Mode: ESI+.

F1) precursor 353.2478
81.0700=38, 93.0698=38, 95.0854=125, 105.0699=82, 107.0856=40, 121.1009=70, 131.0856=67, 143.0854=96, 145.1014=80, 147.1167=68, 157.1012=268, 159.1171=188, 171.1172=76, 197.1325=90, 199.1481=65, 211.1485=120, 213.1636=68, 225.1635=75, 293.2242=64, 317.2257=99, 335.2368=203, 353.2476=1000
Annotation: The ion is C24H33O2+. Retention time: 3.9 min.
Assigned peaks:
- 81.0700: C6H9+
- 93.0698: C7H9+
- 95.0854: C7H11+
- 105.0699: C8H9+
- 107.0856: C8H11+
- 121.1009: C9H13+
- 131.0856: C10H11+
- 143.0854: C11H11+
- 145.1014: C11H13+
- 147.1167: C11H15+
- 157.1012: C12H13+
- 159.1171: C12H15+
- 171.1172: C13H15+
- 197.1325: C15H17+
- 199.1481: C15H19+
- 211.1485: C16H19+
- 213.1636: C16H21+
- 225.1635: C17H21+
- 317.2257: C24H29+
- 335.2368: C24H31O+
- 353.2476: C24H33O2+ (precursor)

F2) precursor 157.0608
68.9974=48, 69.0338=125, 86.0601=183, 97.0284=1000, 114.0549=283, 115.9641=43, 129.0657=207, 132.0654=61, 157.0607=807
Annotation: The ion is C6H9N2O3+. Likely class: Diazines. May be an in-source fragment. Retention time: 3.9 min.
Assigned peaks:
- 68.9974: C3HO2+
- 69.0338: C4H5O+
- 86.0601: C4H8NO+
- 97.0284: C5H5O2+
- 114.0549: C5H8NO2+
- 129.0657: C5H9N2O2+
- 157.0607: C6H9N2O3+ (precursor)

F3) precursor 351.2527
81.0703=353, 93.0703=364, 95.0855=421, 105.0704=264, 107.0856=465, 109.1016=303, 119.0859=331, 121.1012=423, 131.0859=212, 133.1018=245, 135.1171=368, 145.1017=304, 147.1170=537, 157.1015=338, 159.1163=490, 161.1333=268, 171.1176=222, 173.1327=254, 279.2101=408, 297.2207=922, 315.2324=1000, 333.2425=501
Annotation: Ion C21H35O4+, likely [M+H]+ of C21H34O4; structure open. Likely class: Steroids and steroid derivatives. Retention time: 4.0 min.
Chance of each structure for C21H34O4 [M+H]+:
- 3alpha,20alpha,21-Trihydroxy-5beta-pregnane-11-one, CC12CC(=O)C3C(CCC4CC(O)CCC43C)C1CCC2C(O)CO 30%
- Pregnanetriolone, CC(O)C1(O)CCC2C3CCC4CC(O)CCC4(C)C3C(=O)CC21C 7%
- not listed 63%
Assigned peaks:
- 81.0703: C6H9+
- 93.0703: C7H9+
- 95.0855: C7H11+
- 105.0704: C8H9+
- 107.0856: C8H11+
- 109.1016: C8H13+
- 119.0859: C9H11+
- 121.1012: C9H13+
- 131.0859: C10H11+
- 133.1018: C10H13+
- 135.1171: C10H15+
- 145.1017: C11H13+
- 147.1170: C11H15+
- 157.1015: C12H13+
- 159.1163: C12H15+
- 161.1333: C12H17+
- 171.1176: C13H15+
- 173.1327: C13H17+
- 279.2101: C21H27+
- 297.2207: C21H29O+
- 315.2324: C21H31O2+
- 333.2425: C21H33O3+

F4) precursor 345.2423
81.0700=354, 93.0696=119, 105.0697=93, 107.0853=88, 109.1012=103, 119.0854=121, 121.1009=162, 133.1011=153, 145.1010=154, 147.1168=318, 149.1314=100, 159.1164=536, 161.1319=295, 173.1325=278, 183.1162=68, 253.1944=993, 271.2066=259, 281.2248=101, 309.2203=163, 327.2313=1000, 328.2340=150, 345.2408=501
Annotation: The ion is C22H33O3+. Retention time: 4.0 min.
Chance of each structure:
- Dinorhyocholic acid, CC(C(=O)O)C1CCC2C3C(O)C(O)C4CC(O)CCC4(C)C3CCC12C as [M+H-2H2O]+ 17%
- CC1C(=O)OC2CC3C4CCC5CC6OC6CC5(C)C4CCC3(C)C21 as [M+H]+ 9%
- CC1C(=O)OC2CC3C4CCC5CC(O)C(O)CC5(C)C4CCC3(C)C21 as [M+H-H2O]+ 7%
- CC(C(=O)O)C1CCC2C3CC(=O)C45CC4CCC5(C)C3CCC12C as [M+H]+ 4%
- CC1C(=O)OC2CC3C4CCC5CC(=O)CCC5(C)C4CCC3(C)C21 as [M+H]+ 4%
- not listed 59%
Assigned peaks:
- 81.0700: C6H9+
- 93.0696: C7H9+
- 105.0697: C8H9+
- 107.0853: C8H11+
- 109.1012: C8H13+
- 119.0854: C9H11+
- 121.1009: C9H13+
- 133.1011: C10H13+
- 145.1010: C11H13+
- 147.1168: C11H15+
- 159.1164: C12H15+
- 161.1319: C12H17+
- 173.1325: C13H17+
- 183.1162: C14H15+
- 253.1944: C19H25+
- 271.2066: C19H27O+
- 309.2203: C22H29O+
- 327.2313: C22H31O2+
- 345.2408: C22H33O3+ (precursor)

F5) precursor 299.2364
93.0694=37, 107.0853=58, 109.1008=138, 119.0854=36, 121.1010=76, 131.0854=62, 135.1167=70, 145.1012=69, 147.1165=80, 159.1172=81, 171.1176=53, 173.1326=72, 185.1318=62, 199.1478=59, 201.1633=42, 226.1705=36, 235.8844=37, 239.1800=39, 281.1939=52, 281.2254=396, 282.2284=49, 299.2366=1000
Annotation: The ion is C21H31O+. Likely class: Steroids and steroid derivatives. Retention time: 4.0 min.
Chance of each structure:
- CC=CC12CCC(O)CC1=CCC1C2CCC2(C)C(O)CCC12 as [M+H-H2O]+ 4%
- C=C=C1CCC2C3CC=C4CC(O)CCC4(C)C3CCC12C as [M+H]+ 4%
- C=C=C1CCC2C3CC=C4CC(O)CCC4(C)C3CC(C)C12 as [M+H]+ 3%
- not listed 89%
Assigned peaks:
- 93.0694: C7H9+
- 107.0853: C8H11+
- 109.1008: C8H13+
- 119.0854: C9H11+
- 121.1010: C9H13+
- 131.0854: C10H11+
- 135.1167: C10H15+
- 145.1012: C11H13+
- 147.1165: C11H15+
- 159.1172: C12H15+
- 171.1176: C13H15+
- 173.1326: C13H17+
- 185.1318: C14H17+
- 199.1478: C15H19+
- 201.1633: C15H21+
- 239.1800: C18H23+
- 281.2254: C21H29+
- 299.2366: C21H31O+ (precursor)

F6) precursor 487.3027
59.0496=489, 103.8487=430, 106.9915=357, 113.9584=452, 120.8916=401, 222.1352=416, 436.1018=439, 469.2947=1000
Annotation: Not annotated. Retention time: 4.1 min.

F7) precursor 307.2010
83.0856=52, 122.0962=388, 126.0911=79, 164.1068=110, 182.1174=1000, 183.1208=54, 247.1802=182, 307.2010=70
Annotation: Tentative composition C17H27N2O3+. Retention time: 4.1 min.
Assigned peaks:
- 83.0856: C6H11+
- 122.0962: C8H12N+
- 126.0911: C7H12NO+
- 164.1068: C10H14NO+
- 182.1174: C10H16NO2+
- 247.1802: C15H23N2O+
- 307.2010: C17H27N2O3+ (precursor)

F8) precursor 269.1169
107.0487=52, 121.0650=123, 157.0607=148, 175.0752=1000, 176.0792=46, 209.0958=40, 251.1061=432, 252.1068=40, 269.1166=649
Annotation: The ion is C17H17O3+. Retention time: 4.1 min.
Assigned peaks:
- 107.0487: C7H7O+
- 121.0650: C8H9O+
- 175.0752: C11H11O2+
- 251.1061: C17H15O2+
- 269.1166: C17H17O3+ (precursor)

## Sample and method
Source: Rattus
Acquired on: Q Exactive
Preparation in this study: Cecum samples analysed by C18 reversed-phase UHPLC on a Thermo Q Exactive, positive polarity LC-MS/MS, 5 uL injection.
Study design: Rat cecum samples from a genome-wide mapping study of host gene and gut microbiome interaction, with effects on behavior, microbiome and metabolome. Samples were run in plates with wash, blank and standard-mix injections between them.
Sample metadata: method: C18 reversed-phase UHPLC, Q Exactive, positive mode; material: cecum
Dataset: SEED - Rat Cecum
Accession: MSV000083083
